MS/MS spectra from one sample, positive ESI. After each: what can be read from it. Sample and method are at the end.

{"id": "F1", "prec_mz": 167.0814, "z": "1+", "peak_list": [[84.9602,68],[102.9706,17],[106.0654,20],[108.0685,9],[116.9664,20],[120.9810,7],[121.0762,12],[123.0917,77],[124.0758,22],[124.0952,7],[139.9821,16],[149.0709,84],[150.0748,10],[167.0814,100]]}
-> Likely formula C8H10N2O2 ([M+H]+, ion C8H11N2O2+). Elutes at 2.2 min.
Peak formulas, by exact mass: 167.0814 C8H11N2O2+ precursor; 149.0709 C8H9N2O+ loss of H2O; 124.0758 C7H10NO+ loss of HNCO; 123.0917 C7H11N2+ loss of CO2; 121.0762 C7H9N2+ loss of CH2O2; 108.0685 C6H8N2+•; 106.0654 C7H8N+ loss of CH3NO2

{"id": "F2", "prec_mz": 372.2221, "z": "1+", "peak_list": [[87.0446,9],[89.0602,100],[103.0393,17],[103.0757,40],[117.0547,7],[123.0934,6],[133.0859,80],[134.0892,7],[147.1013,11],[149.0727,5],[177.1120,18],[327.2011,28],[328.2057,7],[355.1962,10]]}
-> Likely formula C15H30O9 ([M+NH4]+, ion C15H34NO9+). Class: Carboxylic acids and derivatives. Elutes at 2.2 min.
Peak formulas, by exact mass: 355.1962 C15H31O9+ loss of NH3; 327.2011 C14H31O8+ loss of CH3NO; 177.1120 C8H17O4+; 147.1013 C7H15O3+; 117.0547 C5H9O3+; 103.0757 C5H11O2+; 103.0393 C4H7O3+; 89.0602 C4H9O2+; 87.0446 C4H7O2+
Candidates for C15H30O9 [M+NH4]+, with the chance of each: O=C(O)CCOCCOCCOCCOCCOCCOCCO, p=0.43; COC(=O)COCCOCCOCCOCCOCCOCCO, p=0.09; something else, p=0.48

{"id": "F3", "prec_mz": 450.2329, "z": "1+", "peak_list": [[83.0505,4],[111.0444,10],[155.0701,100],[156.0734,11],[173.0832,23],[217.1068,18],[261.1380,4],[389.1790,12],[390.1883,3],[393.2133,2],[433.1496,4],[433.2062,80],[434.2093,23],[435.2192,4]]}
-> Ion formula C20H36NO10+; adduct and structure open. Class: Carboxylic acids and derivatives. Elutes at 2.2 min.
Peak formulas, by exact mass: 433.2062 C20H33O10+ loss of NH3; 389.1790 C18H29O9+ loss of C2H7NO; 217.1068 C10H17O5+; 111.0444 C6H7O2+; 83.0505 C5H7O+

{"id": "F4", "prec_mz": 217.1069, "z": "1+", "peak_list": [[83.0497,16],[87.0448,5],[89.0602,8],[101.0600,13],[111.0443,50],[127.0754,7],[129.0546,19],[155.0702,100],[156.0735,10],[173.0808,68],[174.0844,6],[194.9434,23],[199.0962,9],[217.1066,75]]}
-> Ion formula C10H17O5+; adduct and structure open. Elutes at 2.3 min.
Peak formulas, by exact mass: 217.1066 C10H17O5+ precursor; 199.0962 C10H15O4+ loss of H2O; 129.0546 C6H9O3+ loss of C4H8O2; 127.0754 C7H11O2+ loss of C3H6O3; 111.0443 C6H7O2+; 101.0600 C5H9O2+; 89.0602 C4H9O2+; 87.0448 C4H7O2+; 83.0497 C5H7O+

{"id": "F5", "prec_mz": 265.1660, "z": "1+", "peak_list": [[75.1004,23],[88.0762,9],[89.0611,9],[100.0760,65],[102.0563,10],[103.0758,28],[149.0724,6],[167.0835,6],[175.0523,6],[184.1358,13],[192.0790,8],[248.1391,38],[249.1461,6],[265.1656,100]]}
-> Ion formula probably C13H21N4O2+. Class: Benzene and substituted derivatives. Elutes at 2.3 min.
Peak formulas, by exact mass: 265.1656 C13H21N4O2+ precursor; 248.1391 C13H18N3O2+ loss of NH3; 149.0724 C8H9N2O+; 103.0758 C5H11O2+; 102.0563 C4H8NO2+; 100.0760 C5H10NO+; 88.0762 C4H10NO+

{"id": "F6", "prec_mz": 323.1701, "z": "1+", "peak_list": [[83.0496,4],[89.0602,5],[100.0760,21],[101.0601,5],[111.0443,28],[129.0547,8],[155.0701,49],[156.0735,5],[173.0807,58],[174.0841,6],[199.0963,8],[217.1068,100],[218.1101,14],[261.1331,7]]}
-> Ion formula C14H27O8+; adduct and structure open. Elutes at 2.3 min.
Peak formulas, by exact mass: 261.1331 C12H21O6+ loss of C2H6O2; 217.1068 C10H17O5+; 129.0547 C6H9O3+; 111.0443 C6H7O2+; 101.0601 C5H9O2+; 89.0602 C4H9O2+; 83.0496 C5H7O+

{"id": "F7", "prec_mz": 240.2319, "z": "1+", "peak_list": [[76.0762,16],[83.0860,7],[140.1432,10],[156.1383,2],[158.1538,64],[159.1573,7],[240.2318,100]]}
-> Ion formula C15H30NO+; adduct and structure open. Class: Organonitrogen compounds. Elutes at 2.3 min.
Peak formulas, by exact mass: 240.2318 C15H30NO+ precursor; 158.1538 C9H20NO+ loss of C6H10; 140.1432 C9H18N+; 83.0860 C6H11+; 76.0762 C3H10NO+

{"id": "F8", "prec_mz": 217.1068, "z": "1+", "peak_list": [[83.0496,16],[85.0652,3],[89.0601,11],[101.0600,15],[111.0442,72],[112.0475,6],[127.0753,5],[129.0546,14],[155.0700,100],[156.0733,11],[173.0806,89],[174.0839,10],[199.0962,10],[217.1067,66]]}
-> Ion formula C10H17O5+; adduct and structure open. Elutes at 2.4 min.
Peak formulas, by exact mass: 217.1067 C10H17O5+ precursor; 199.0962 C10H15O4+ loss of H2O; 129.0546 C6H9O3+ loss of C4H8O2; 127.0753 C7H11O2+ loss of C3H6O3; 111.0442 C6H7O2+; 101.0600 C5H9O2+; 89.0601 C4H9O2+; 83.0496 C5H7O+

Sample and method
Organism: Homo sapiens
Acquired on: Q Exactive
Study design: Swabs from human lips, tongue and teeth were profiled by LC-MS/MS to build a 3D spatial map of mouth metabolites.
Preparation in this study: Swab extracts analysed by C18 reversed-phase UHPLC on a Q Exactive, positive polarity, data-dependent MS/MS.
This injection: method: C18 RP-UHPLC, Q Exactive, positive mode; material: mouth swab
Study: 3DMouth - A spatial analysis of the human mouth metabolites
